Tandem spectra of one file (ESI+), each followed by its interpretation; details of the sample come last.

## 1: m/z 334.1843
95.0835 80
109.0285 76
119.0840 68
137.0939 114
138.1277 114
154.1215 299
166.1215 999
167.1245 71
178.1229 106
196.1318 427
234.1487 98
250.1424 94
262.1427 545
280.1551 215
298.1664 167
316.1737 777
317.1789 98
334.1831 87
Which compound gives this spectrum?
Ion C15H28NO7+, likely [M+H]+ of C15H27NO7; structure open. (p = 0.90). Retention 0.9 min.
Assigned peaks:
- 95.0835 C7H11+
- 109.0285 C6H5O2+
- 119.0840 C9H11+
- 137.0939 C9H13O+
- 138.1277 C9H16N+
- 154.1215 C9H16NO+
- 166.1215 C10H16NO+
- 196.1318 C11H18NO2+
- 250.1424 C14H20NO3+
- 262.1427 C15H20NO3+
- 316.1737 C15H26NO6+
- 334.1831 C15H28NO7+ (precursor)

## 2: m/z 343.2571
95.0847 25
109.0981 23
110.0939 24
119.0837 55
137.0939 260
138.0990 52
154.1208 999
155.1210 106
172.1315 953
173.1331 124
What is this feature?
The ion is C18H35N2O4+. (p = 1.00). Retention 1.0 min.
Assigned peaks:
- 119.0837 C9H11+
- 137.0939 C9H13O+
- 154.1208 C9H16NO+
- 172.1315 C9H18NO2+

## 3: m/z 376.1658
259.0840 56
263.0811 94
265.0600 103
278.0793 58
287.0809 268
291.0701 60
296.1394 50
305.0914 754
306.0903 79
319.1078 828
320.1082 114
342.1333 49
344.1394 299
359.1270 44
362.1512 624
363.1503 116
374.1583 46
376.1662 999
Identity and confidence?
Ion C19H23FN3O4+, likely [M+H]+ of C19H22FN3O4; structure open. (p = 0.93). Retention 2.6 min.
Ranked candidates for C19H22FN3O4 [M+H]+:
- 0.34 Ofloxacin methyl ester, COC(=O)c1cn2c3c(c(N4CCN(C)CC4)c(F)cc3c1=O)OCC2C
- 0.05 Gatifloxacin, COc1c(N2CCNC(C)C2)c(F)cc2c(=O)c(C(=O)O)cn(C3CC3)c12
- 0.04 COC(=O)c1cn(C2CC2)c2c(O)c(N3CCNC(C)C3)c(F)cc2c1=O (in silico)
- 0.57 not listed
Assigned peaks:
- 265.0600 C12H10FN2O4+
- 278.0793 C14H13FNO4+
- 287.0809 C15H12FN2O3+
- 305.0914 C15H14FN2O4+
- 319.1078 C16H16FN2O4+
- 344.1394 C18H19FN3O3+
- 376.1662 C19H23FN3O4+ (precursor)

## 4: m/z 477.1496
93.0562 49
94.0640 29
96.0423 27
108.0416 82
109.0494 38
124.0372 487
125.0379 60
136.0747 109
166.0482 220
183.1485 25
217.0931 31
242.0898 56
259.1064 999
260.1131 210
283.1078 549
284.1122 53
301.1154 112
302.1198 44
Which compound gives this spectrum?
Ion C22H25N2O10+, likely [M+H]+ of C22H24N2O10; structure open. (p = 0.93). Retention 2.6 min.
Assigned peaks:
- 124.0372 C6H6NO2+
- 136.0747 C8H10NO+
- 166.0482 C8H8NO3+
- 259.1064 C14H15N2O3+
- 260.1131 C14H16N2O3+•
- 283.1078 C21H15O+
- 301.1154 C16H17N2O4+

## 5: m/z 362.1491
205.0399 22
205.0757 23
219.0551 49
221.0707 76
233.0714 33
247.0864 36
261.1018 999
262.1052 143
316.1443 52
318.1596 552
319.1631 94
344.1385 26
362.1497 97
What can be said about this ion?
[M+H]+ of Levofloxacin (C18H20FN3O4); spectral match. CC1COc2c(N3CCN(C)CC3)c(F)cc3c(=O)c(C(=O)O)cn1c23. Retention 2.8 min.
Assigned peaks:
- 205.0399 C10H6FN2O2+
- 205.0757 C11H10FN2O+
- 219.0551 C11H8FN2O2+
- 221.0707 C11H10FN2O2+
- 233.0714 C12H10FN2O2+
- 247.0864 C13H12FN2O2+
- 316.1443 C17H19FN3O2+
- 318.1596 C17H21FN3O2+
- 344.1385 C18H19FN3O3+
- 362.1497 C18H21FN3O4+ (precursor)

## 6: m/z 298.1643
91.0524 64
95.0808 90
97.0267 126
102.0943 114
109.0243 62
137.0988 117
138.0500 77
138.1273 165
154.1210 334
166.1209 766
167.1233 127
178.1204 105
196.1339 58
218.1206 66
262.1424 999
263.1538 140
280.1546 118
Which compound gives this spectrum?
The ion is C15H24NO5+. (p = 0.99). Retention 3.1 min.
Assigned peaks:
- 91.0524 C7H7+
- 97.0267 C5H5O2+
- 138.1273 C9H16N+
- 154.1210 C9H16NO+
- 166.1209 C10H16NO+
- 178.1204 C11H16NO+
- 262.1424 C15H20NO3+

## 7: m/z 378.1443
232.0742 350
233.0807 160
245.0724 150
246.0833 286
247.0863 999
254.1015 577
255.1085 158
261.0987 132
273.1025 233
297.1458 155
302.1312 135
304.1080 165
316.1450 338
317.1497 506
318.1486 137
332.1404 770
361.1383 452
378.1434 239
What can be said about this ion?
Levofloxacin N-oxide, C18H20FN3O5, [M+H]+, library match (level 2). SMILES CC1COc2c(N3CC[N+](C)([O-])CC3)c(F)cc3c(=O)c(C(=O)O)cn1c23. Retention 3.1 min.
Assigned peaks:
- 233.0807 C10H14FO5+
- 246.0833 C12H12N3O3+
- 254.1015 C12H16NO5+
- 255.1085 C12H17NO5+•
- 261.0987 C17H13N2O+
- 273.1025 C15H14FN2O2+
- 316.1450 C17H19FN3O2+
- 317.1497 C17H20FN3O2+•
- 361.1383 C18H20FN3O4+•
- 378.1434 C18H21FN3O5+ (precursor)

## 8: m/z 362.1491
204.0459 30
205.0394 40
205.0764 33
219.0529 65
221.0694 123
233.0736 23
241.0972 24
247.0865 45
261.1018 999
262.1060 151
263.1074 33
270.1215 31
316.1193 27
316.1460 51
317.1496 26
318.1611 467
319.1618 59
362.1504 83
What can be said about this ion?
Neutral formula C18H20FN3O4 ([M+H]+); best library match Levofloxacin, SMILES CC1COc2c(N3CCN(C)CC3)c(F)cc3c(=O)c(C(=O)O)cn1c23. Retention 3.2 min.
Assigned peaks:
- 205.0394 C10H6FN2O2+
- 205.0764 C11H10FN2O+
- 219.0529 C11H8FN2O2+
- 221.0694 C11H10FN2O2+
- 233.0736 C17H10F+
- 241.0972 C11H14FN2O3+
- 247.0865 C13H12FN2O2+
- 362.1504 C18H21FN3O4+ (precursor)

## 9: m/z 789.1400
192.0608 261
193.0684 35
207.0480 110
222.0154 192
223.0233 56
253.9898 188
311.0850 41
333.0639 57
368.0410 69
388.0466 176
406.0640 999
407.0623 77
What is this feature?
The ion is C32H30F4N6NaO8S2+. (p = 0.95). Retention 3.8 min.

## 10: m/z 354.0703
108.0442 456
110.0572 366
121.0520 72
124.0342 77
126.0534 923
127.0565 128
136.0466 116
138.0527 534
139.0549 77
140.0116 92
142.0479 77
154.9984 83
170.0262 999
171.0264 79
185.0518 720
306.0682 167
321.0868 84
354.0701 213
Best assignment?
Tentative: 4'-O-Demethyl pantoprazole sulfide (C15H13F2N3O3S, [M+H]+), c1(OC)c(CSc2nc3ccc(OC(F)F)cc3[nH]2)[nH]ccc1=O, or a close isomer. Retention 3.8 min.
Assigned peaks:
- 126.0534 C6H8NO2+
- 138.0527 C7H8NO2+
- 354.0701 C15H14F2N3O3S+ (precursor)

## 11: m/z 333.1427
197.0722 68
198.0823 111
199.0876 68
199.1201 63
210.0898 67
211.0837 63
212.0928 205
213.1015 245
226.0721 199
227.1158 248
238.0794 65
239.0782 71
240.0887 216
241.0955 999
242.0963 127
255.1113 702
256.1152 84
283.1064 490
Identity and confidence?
Ion C17H21N2O5+, likely [M+H]+ of C17H20N2O5; structure open. (p = 0.92). Retention 3.9 min.
Assigned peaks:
- 199.1201 C13H15N2+
- 210.0898 C14H12NO+
- 211.0837 C13H11N2O+
- 212.0928 C13H12N2O+•
- 213.1015 C13H13N2O+
- 226.0721 C13H10N2O2+•
- 227.1158 C14H15N2O+
- 239.0782 C14H11N2O2+
- 240.0887 C14H12N2O2+•
- 241.0955 C14H13N2O2+
- 255.1113 C15H15N2O2+
- 283.1064 C16H15N2O3+

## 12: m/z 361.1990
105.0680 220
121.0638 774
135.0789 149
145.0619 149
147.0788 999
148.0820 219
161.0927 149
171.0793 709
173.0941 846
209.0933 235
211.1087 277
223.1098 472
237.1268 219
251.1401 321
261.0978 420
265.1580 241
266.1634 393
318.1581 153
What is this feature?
C21H28O5, [M+H]+: prednisolone or an isomer (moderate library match). C1(O)(C(=O)CO)CCC2C3CCC4=CC(=O)C=CC4(C)C3C(O)CC21C. Retention 4.1 min.
Assigned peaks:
- 105.0680 C8H9+
- 121.0638 C8H9O+
- 135.0789 C9H11O+
- 147.0788 C10H11O+
- 171.0793 C12H11O+
- 173.0941 C12H13O+
- 211.1087 C15H15O+
- 251.1401 C18H19O+
- 265.1580 C19H21O+
- 266.1634 C19H22O+•

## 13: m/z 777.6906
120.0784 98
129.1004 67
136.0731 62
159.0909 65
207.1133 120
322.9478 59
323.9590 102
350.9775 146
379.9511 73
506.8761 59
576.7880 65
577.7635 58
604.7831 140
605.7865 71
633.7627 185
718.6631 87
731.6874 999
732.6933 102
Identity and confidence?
The ion is C47H94NaO6+. Likely class: Carboxylic acids and derivatives. (p = 0.92). Retention 4.7 min.
Assigned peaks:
- 731.6874 C46H92NaO4+

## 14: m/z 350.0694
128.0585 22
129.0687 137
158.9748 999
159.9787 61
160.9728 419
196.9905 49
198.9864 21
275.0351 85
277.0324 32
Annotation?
The ion is C18H18Cl2NO2+. (p = 1.00). Retention 5.4 min.
Assigned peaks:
- 129.0687 C10H9+
- 158.9748 C7H5Cl2+
- 196.9905 C10H7Cl2+
- 275.0351 C16H13Cl2+

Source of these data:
Species: Homo sapiens
MS platform: maXis
Sample: material: plasma
Project: S aureus infection biomarkers
